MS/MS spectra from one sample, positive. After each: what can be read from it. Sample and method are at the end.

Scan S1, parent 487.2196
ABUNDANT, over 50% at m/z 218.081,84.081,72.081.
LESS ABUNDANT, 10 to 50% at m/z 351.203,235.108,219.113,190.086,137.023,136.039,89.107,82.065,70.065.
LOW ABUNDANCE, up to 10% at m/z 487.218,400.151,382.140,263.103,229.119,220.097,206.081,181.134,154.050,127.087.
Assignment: Likely formula C24H30N4O7 ([M+H]+, ion C24H31N4O7+). tR 241 s.
Annotated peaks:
  70.065 = C4H8N+
  72.081 = C4H10N+
  82.065 = C5H8N+
  84.081 = C5H10N+
  89.107 = C4H13N2+
  127.087 = C6H11N2O+
  136.039 = C7H6NO2+
  137.023 = C7H5O3+
  190.086 = C11H12NO2+
  206.081 = C11H12NO3+
  218.081 = C12H12NO3+
  219.113 = C12H15N2O2+
  220.097 = C12H14NO3+
  229.119 = C10H17N2O4+
  235.108 = C12H15N2O3+
  263.103 = C13H15N2O4+
  351.203 = C17H27N4O4+
  382.140 = C20H20N3O5+
  487.218 = C24H31N4O7+ precursor

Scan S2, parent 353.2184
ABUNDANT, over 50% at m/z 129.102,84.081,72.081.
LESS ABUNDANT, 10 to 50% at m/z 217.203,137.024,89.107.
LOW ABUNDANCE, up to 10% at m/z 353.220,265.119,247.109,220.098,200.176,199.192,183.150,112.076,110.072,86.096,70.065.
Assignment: Likely formula C17H28N4O4 ([M+H]+, ion C17H29N4O4+). Likely class: Carboxylic acids and derivatives. tR 242 s.
Annotated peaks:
  72.081 = C4H10N+
  84.081 = C5H10N+
  89.107 = C4H13N2+
  129.102 = C6H13N2O+
  137.024 = C7H5O3+
  200.176 = C10H22N3O+
  217.203 = C10H25N4O+
  353.220 = C17H29N4O4+ precursor
Possible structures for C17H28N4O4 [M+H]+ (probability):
  0.13 NCCCCNC(=O)C(N)CCCCNC(=O)c1cccc(O)c1O (in silico)
  0.87 none of these

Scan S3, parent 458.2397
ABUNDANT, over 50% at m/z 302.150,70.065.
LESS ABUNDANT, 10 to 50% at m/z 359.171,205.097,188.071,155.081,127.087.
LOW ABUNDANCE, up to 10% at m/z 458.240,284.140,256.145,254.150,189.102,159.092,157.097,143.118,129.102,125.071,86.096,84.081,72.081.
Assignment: Likely formula C23H31N5O5 ([M+H]+, ion C23H32N5O5+). tR 242 s.
Annotated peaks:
  70.065 = C4H8N+
  72.081 = C4H10N+
  127.087 = C6H11N2O+
  155.081 = C7H11N2O2+
  188.071 = C11H10NO2+
  205.097 = C11H13N2O2+
  302.150 = C16H20N3O3+
  359.171 = C18H23N4O4+
  458.240 = C23H32N5O5+ precursor
Possible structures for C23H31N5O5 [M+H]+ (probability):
  0.20 CC(C)C(N)C(=O)NCC(=O)N1CCCC1C(=O)NC(Cc1c[nH]c2ccccc12)C(=O)O (in silico)
  0.80 none of these

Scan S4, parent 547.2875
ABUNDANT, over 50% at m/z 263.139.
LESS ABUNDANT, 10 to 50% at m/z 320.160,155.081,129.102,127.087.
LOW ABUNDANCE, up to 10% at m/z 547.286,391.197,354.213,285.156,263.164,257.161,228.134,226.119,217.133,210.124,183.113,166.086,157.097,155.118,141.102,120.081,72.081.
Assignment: Likely formula C26H38N6O7 ([M+H]+, ion C26H39N6O7+). tR 245 s.
Annotated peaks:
  72.081 = C4H10N+
  127.087 = C6H11N2O+
  129.102 = C6H13N2O+
  155.081 = C7H11N2O2+
  157.097 = C7H13N2O2+
  263.139 = C14H19N2O3+
  320.160 = C16H22N3O4+
  391.197 = C19H27N4O5+
  547.286 = C26H39N6O7+ precursor

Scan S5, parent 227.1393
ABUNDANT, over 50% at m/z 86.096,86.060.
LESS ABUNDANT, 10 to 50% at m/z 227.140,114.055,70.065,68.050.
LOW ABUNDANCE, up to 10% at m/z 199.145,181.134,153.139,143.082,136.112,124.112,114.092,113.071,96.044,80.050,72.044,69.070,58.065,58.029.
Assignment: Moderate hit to cyclo(L-Leu-L-4-Hyp), CC(C)CC1NC(=O)C2CC(O)CN2C1=O; C11H18N2O3 as [M+H]+. The formula is firmer than the structure. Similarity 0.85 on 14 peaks. tR 243 s.
Annotated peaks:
  58.065 = C3H8N+
  68.050 = C4H6N+
  69.070 = C5H9+
  70.065 = C4H8N+
  72.044 = C3H6NO+
  80.050 = C5H6N+
  86.060 = C4H8NO+
  86.096 = C5H12N+
  96.044 = C5H6NO+
  114.055 = C5H8NO2+
  114.092 = C6H12NO+
  124.112 = C8H14N+
  136.112 = C9H14N+
  143.082 = C6H11N2O2+
  153.139 = C9H17N2+
  181.134 = C10H17N2O+
  199.145 = C10H19N2O2+
  227.140 = C11H19N2O3+ precursor

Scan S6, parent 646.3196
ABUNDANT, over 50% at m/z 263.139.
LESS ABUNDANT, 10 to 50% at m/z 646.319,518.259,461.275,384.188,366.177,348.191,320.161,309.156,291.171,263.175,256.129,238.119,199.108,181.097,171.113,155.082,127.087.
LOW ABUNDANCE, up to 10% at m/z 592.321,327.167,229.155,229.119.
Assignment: Likely formula C30H43N7O9 ([M+H]+, ion C30H44N7O9+). tR 233 s.
Annotated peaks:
  127.087 = C6H11N2O+
  155.082 = C7H11N2O2+
  171.113 = C8H15N2O2+
  181.097 = C9H13N2O2+
  199.108 = C9H15N2O3+
  229.119 = C10H17N2O4+
  229.155 = C11H21N2O3+
  238.119 = C11H16N3O3+
  256.129 = C11H18N3O4+
  263.139 = C14H19N2O3+
  263.175 = C15H23N2O2+
  291.171 = C16H23N2O3+
  309.156 = C14H21N4O4+
  320.161 = C16H22N3O4+
  327.167 = C14H23N4O5+
  348.191 = C18H26N3O4+
  384.188 = C16H26N5O6+
  518.259 = C20H36N7O9+
  646.319 = C30H44N7O9+ precursor
Possible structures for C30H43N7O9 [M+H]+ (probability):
  0.11 CC(N)C(=O)NCC(=O)N1CCCC1C(=O)NC(C(=O)NCC(=O)N1CCCC1C(=O)NC(Cc1ccccc1)C(=O)O)C(C)O (in silico)
  0.89 none of these

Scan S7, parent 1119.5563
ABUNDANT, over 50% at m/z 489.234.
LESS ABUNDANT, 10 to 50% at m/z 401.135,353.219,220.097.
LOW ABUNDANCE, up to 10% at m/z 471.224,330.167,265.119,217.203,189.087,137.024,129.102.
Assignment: Not annotated. tR 245 s.

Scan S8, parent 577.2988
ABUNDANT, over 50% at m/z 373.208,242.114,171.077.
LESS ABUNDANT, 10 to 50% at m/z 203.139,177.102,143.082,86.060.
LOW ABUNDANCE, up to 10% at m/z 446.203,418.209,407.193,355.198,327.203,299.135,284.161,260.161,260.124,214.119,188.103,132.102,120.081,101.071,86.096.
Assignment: Likely formula C27H40N6O8 ([M+H]+, ion C27H41N6O8+). tR 237 s.
Annotated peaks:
  86.060 = C4H8NO+
  86.096 = C5H12N+
  120.081 = C8H10N+
  132.102 = C6H14NO2+
  143.082 = C6H11N2O2+
  171.077 = C7H11N2O3+
  177.102 = C10H13N2O+
  188.103 = C7H14N3O3+
  203.139 = C9H19N2O3+
  214.119 = C9H16N3O3+
  242.114 = C10H16N3O4+
  260.124 = C10H18N3O5+
  373.208 = C16H29N4O6+
  407.193 = C19H27N4O6+
  418.209 = C20H28N5O5+
  446.203 = C21H28N5O6+

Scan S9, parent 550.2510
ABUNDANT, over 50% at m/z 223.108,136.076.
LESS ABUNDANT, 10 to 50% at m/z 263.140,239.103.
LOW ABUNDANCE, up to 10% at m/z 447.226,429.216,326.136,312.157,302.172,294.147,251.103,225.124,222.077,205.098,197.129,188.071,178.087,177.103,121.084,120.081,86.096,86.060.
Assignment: Likely formula C25H35N5O9 ([M+H]+, ion C25H36N5O9+). tR 235 s.
Annotated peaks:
  86.096 = C5H12N+
  120.081 = C8H10N+
  136.076 = C8H10NO+
  177.103 = C10H13N2O+
  197.129 = C10H17N2O2+
  205.098 = C11H13N2O2+
  223.108 = C11H15N2O3+
  225.124 = C11H17N2O3+
  239.103 = C11H15N2O4+
  251.103 = C12H15N2O4+
  263.140 = C14H19N2O3+
  326.136 = C14H20N3O6+
Possible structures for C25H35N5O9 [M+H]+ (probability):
  0.12 CC(C)CC(NC(=O)C1CCC(=O)N1)C(=O)NC(CO)C(=O)NC(Cc1ccc(O)cc1)C(=O)NCC(=O)O (in silico)
  0.04 CCC(C)C(NC(=O)C1CCC(=O)N1)C(=O)NC(CO)C(=O)NC(Cc1ccc(O)cc1)C(=O)NCC(=O)O (in silico)
  0.84 none of these

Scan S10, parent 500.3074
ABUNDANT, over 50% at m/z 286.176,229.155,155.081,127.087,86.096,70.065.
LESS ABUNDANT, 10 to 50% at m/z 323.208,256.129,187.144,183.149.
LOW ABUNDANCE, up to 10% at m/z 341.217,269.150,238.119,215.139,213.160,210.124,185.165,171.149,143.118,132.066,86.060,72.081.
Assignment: Likely formula C23H41N5O7 ([M+H]+, ion C23H42N5O7+). tR 243 s.
Annotated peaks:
  70.065 = C4H8N+
  72.081 = C4H10N+
  86.060 = C4H8NO+
  86.096 = C5H12N+
  127.087 = C6H11N2O+
  132.066 = C5H10NO3+
  143.118 = C7H15N2O+
  155.081 = C7H11N2O2+
  171.149 = C9H19N2O+
  183.149 = C10H19N2O+
  185.165 = C10H21N2O+
  187.144 = C9H19N2O2+
  210.124 = C10H16N3O2+
  213.160 = C11H21N2O2+
  215.139 = C10H19N2O3+
  229.155 = C11H21N2O3+
  238.119 = C11H16N3O3+
  256.129 = C11H18N3O4+
  269.150 = C13H21N2O4+
  286.176 = C13H24N3O4+
  341.217 = C16H29N4O4+

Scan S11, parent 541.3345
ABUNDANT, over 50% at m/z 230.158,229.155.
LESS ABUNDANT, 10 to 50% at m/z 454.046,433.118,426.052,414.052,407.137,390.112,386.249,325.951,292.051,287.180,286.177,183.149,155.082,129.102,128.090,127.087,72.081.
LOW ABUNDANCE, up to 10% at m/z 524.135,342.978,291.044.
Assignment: The ion is C25H45N6O7+. Another ion of the same compound would help confirm this. tR 244 s.
Annotated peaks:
  72.081 = C4H10N+
  127.087 = C6H11N2O+
  129.102 = C6H13N2O+
  155.082 = C7H11N2O2+
  183.149 = C10H19N2O+
  229.155 = C11H21N2O3+
  286.177 = C13H24N3O4+

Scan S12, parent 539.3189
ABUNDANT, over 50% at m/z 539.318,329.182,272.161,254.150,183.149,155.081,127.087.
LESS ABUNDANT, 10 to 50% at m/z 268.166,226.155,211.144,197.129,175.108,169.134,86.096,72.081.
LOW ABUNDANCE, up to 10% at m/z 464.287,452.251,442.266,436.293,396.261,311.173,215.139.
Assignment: Likely formula C25H42N6O7 ([M+H]+, ion C25H43N6O7+). tR 235 s.
Annotated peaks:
  72.081 = C4H10N+
  86.096 = C5H12N+
  127.087 = C6H11N2O+
  155.081 = C7H11N2O2+
  169.134 = C9H17N2O+
  175.108 = C7H15N2O3+
  183.149 = C10H19N2O+
  197.129 = C10H17N2O2+
  211.144 = C11H19N2O2+
  215.139 = C10H19N2O3+
  226.155 = C11H20N3O2+
  254.150 = C12H20N3O3+
  268.166 = C13H22N3O3+
  272.161 = C12H22N3O4+
  329.182 = C14H25N4O5+
  396.261 = C19H34N5O4+
  436.293 = C22H38N5O4+
  442.266 = C20H36N5O6+
  452.251 = C21H34N5O6+
  464.287 = C23H38N5O5+
  539.318 = C25H43N6O7+ precursor

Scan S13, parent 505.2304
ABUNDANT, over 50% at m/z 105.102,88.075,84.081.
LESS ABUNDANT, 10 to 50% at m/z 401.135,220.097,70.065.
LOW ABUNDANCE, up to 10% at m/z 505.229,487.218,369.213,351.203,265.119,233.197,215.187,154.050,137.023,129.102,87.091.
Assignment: Likely formula C24H32N4O8 ([M+H]+, ion C24H33N4O8+). tR 237 s.
Annotated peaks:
  70.065 = C4H8N+
  84.081 = C5H10N+
  88.075 = C4H10NO+
  105.102 = C4H13N2O+
  137.023 = C7H5O3+
  220.097 = C12H14NO3+
  369.213 = C17H29N4O5+
  401.135 = C20H21N2O7+
  487.218 = C24H31N4O7+
  505.229 = C24H33N4O8+ precursor

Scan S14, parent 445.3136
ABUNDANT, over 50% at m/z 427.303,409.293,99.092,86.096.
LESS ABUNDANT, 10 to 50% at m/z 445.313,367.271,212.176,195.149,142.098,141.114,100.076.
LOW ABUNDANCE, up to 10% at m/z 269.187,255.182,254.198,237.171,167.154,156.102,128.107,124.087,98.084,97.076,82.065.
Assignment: Likely formula C20H40N6O5 ([M+H]+, ion C20H41N6O5+). tR 240 s.
Annotated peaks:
  82.065 = C5H8N+
  86.096 = C5H12N+
  99.092 = C5H11N2+
  100.076 = C5H10NO+
  128.107 = C7H14NO+
  141.114 = C6H13N4+
  142.098 = C6H12N3O+
  167.154 = C10H19N2+
  195.149 = C11H19N2O+
  212.176 = C11H22N3O+
  237.171 = C12H21N4O+
  269.187 = C14H25N2O3+
  367.271 = C19H35N4O3+
  409.293 = C20H37N6O3+
  427.303 = C20H39N6O4+
  445.313 = C20H41N6O5+ precursor

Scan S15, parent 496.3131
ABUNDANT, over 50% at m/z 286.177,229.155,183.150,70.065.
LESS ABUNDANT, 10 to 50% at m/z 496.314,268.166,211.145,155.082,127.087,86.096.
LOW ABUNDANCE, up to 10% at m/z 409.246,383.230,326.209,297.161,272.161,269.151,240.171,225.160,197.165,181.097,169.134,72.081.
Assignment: Likely formula C24H41N5O6 ([M+H]+, ion C24H42N5O6+). tR 244 s.
Annotated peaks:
  70.065 = C4H8N+
  86.096 = C5H12N+
  127.087 = C6H11N2O+
  155.082 = C7H11N2O2+
  169.134 = C9H17N2O+
  181.097 = C9H13N2O2+
  183.150 = C10H19N2O+
  211.145 = C11H19N2O2+
  225.160 = C12H21N2O2+
  229.155 = C11H21N2O3+
  268.166 = C13H22N3O3+
  286.177 = C13H24N3O4+
  326.209 = C16H28N3O4+
  409.246 = C20H33N4O5+
  496.314 = C24H42N5O6+ precursor

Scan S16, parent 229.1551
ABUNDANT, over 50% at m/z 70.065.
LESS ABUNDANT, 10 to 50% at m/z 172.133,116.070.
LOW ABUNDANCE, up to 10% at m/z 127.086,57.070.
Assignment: The ion is C11H21N2O3+. May be an in-source fragment. tR 241 s.
Annotated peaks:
  70.065 = C4H8N+
  116.070 = C5H10NO2+
  127.086 = C6H11N2O+
  172.133 = C9H18NO2+

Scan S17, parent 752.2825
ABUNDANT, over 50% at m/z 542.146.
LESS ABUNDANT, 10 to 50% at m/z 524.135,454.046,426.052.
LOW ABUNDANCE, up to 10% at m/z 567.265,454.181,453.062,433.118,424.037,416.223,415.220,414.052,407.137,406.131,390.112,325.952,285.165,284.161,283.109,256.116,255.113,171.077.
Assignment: Unknown. tR 242 s.

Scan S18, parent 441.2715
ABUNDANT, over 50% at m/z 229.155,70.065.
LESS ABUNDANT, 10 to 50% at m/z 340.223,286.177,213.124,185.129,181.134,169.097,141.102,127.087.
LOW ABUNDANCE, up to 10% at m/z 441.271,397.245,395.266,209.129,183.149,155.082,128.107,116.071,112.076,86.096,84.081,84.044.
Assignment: Likely formula C21H36N4O6 ([M+H]+, ion C21H37N4O6+). tR 234 s.
Annotated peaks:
  70.065 = C4H8N+
  86.096 = C5H12N+
  127.087 = C6H11N2O+
  128.107 = C7H14NO+
  141.102 = C7H13N2O+
  155.082 = C7H11N2O2+
  169.097 = C8H13N2O2+
  181.134 = C10H17N2O+
  183.149 = C10H19N2O+
  185.129 = C9H17N2O2+
  209.129 = C11H17N2O2+
  213.124 = C10H17N2O3+
  229.155 = C11H21N2O3+
  286.177 = C13H24N3O4+
  340.223 = C17H30N3O4+
  441.271 = C21H37N4O6+ precursor

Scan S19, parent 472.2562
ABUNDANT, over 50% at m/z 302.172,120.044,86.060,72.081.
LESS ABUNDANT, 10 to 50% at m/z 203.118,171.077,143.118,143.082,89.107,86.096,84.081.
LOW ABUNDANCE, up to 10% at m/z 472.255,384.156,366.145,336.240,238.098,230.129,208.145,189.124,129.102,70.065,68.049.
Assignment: Likely formula C24H33N5O5 ([M+H]+, ion C24H34N5O5+). tR 238 s.
Annotated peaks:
  70.065 = C4H8N+
  72.081 = C4H10N+
  84.081 = C5H10N+
  86.060 = C4H8NO+
  86.096 = C5H12N+
  89.107 = C4H13N2+
  120.044 = C7H6NO+
  129.102 = C6H13N2O+
  143.082 = C6H11N2O2+
  143.118 = C7H15N2O+
  171.077 = C7H11N2O3+
  189.124 = C8H17N2O3+
  203.118 = C12H15N2O+
  238.098 = C14H12N3O+
  302.172 = C13H24N3O5+
  336.240 = C17H30N5O2+
  384.156 = C20H22N3O5+
  472.255 = C24H34N5O5+ precursor

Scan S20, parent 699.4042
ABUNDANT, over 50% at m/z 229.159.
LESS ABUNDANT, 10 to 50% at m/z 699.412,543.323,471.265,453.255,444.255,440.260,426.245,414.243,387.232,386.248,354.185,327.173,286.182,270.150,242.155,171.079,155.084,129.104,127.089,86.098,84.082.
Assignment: Not annotated. tR 237 s.

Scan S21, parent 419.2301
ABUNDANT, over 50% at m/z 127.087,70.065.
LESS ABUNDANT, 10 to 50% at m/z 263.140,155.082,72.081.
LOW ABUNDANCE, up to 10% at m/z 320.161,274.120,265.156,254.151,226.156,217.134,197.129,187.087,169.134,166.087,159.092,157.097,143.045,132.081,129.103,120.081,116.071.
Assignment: The ion is C21H31N4O5+. May be an in-source fragment. tR 238 s.
Annotated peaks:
  70.065 = C4H8N+
  72.081 = C4H10N+
  120.081 = C8H10N+
  127.087 = C6H11N2O+
  155.082 = C7H11N2O2+
  169.134 = C9H17N2O+
  226.156 = C11H20N3O2+
  254.151 = C12H20N3O3+
  263.140 = C14H19N2O3+
  320.161 = C16H22N3O4+

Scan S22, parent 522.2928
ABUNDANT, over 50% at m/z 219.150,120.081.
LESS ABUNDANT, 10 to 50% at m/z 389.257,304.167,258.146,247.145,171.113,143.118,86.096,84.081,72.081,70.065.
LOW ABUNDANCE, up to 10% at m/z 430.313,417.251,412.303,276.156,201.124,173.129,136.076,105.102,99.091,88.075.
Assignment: Likely formula C25H39N5O7 ([M+H]+, ion C25H40N5O7+). tR 238 s.
Annotated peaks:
  70.065 = C4H8N+
  72.081 = C4H10N+
  84.081 = C5H10N+
  86.096 = C5H12N+
  88.075 = C4H10NO+
  99.091 = C5H11N2+
  105.102 = C4H13N2O+
  120.081 = C8H10N+
  136.076 = C8H10NO+
  143.118 = C7H15N2O+
  171.113 = C8H15N2O2+
  173.129 = C8H17N2O2+
  201.124 = C9H17N2O3+
  219.150 = C13H19N2O+
  247.145 = C14H19N2O2+
  258.146 = C11H20N3O4+
  276.156 = C11H22N3O5+
  417.251 = C22H33N4O4+

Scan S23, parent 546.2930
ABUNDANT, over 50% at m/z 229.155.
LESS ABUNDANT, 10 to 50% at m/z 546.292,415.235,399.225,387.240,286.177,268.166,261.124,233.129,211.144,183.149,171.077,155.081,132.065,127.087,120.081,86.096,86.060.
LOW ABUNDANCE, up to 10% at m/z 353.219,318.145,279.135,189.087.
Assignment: Likely formula C27H39N5O7 ([M+H]+, ion C27H40N5O7+). tR 239 s.
Annotated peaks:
  86.060 = C4H8NO+
  86.096 = C5H12N+
  120.081 = C8H10N+
  127.087 = C6H11N2O+
  132.065 = C5H10NO3+
  155.081 = C7H11N2O2+
  171.077 = C7H11N2O3+
  183.149 = C10H19N2O+
  189.087 = C7H13N2O4+
  211.144 = C11H19N2O2+
  229.155 = C11H21N2O3+
  233.129 = C13H17N2O2+
  261.124 = C14H17N2O3+
  268.166 = C13H22N3O3+
  279.135 = C14H19N2O4+
  286.177 = C13H24N3O4+
  318.145 = C16H20N3O4+
  353.219 = C17H29N4O4+
  387.240 = C21H31N4O3+
  399.225 = C18H31N4O6+
  415.235 = C22H31N4O4+
  546.292 = C27H40N5O7+ precursor

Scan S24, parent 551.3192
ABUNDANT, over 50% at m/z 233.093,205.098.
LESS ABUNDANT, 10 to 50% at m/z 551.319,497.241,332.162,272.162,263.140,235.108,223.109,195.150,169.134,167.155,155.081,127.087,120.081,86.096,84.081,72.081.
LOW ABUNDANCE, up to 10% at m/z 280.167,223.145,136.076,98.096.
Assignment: The ion is C26H43N6O7+. Another ion of the same compound would help confirm this. tR 236 s.
Annotated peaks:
  72.081 = C4H10N+
  84.081 = C5H10N+
  86.096 = C5H12N+
  98.096 = C6H12N+
  120.081 = C8H10N+
  127.087 = C6H11N2O+
  136.076 = C8H10NO+
  155.081 = C7H11N2O2+
  167.155 = C10H19N2+
  169.134 = C9H17N2O+
  195.150 = C11H19N2O+
  205.098 = C11H13N2O2+
  223.109 = C11H15N2O3+
  223.145 = C12H19N2O2+
  233.093 = C12H13N2O3+
  235.108 = C12H15N2O3+
  263.140 = C14H19N2O3+
  332.162 = C17H22N3O4+
  551.319 = C26H43N6O7+ precursor

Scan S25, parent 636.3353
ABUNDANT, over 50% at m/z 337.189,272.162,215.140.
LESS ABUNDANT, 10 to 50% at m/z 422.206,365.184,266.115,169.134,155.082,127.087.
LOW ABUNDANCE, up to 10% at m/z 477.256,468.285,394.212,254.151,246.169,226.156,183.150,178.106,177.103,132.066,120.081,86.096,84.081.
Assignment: Likely formula C29H45N7O9 ([M+H]+, ion C29H46N7O9+). tR 236 s.
Annotated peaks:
  84.081 = C5H10N+
  86.096 = C5H12N+
  120.081 = C8H10N+
  127.087 = C6H11N2O+
  132.066 = C5H10NO3+
  155.082 = C7H11N2O2+
  169.134 = C9H17N2O+
  177.103 = C10H13N2O+
  183.150 = C10H19N2O+
  215.140 = C10H19N2O3+
  266.115 = C13H12N7+
  272.162 = C13H18N7+
  337.189 = C18H27NO5+•
  422.206 = C21H30N2O7+•
  477.256 = C20H37N4O9+
Possible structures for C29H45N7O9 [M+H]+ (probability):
  0.15 CC(C)C(NC(=O)C1CCCN1C(=O)CNC(=O)C(NC(=O)C1CCCN1C(=O)CNC(=O)C1CCC(=O)N1)C(C)C)C(=O)O (in silico)
  0.85 none of these

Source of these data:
Source: Burkholderia
MS platform: Orbitrap ID-X
Preparation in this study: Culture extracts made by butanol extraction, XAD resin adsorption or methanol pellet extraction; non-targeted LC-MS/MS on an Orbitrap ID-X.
Extract: butanol
Method: Orbitrap ID-X LC-MS/MS
Medium: 2S4G
Project: Non-targeted LC-MS/MS of culture extract of heterologous lasso peptide production strains
MassIVE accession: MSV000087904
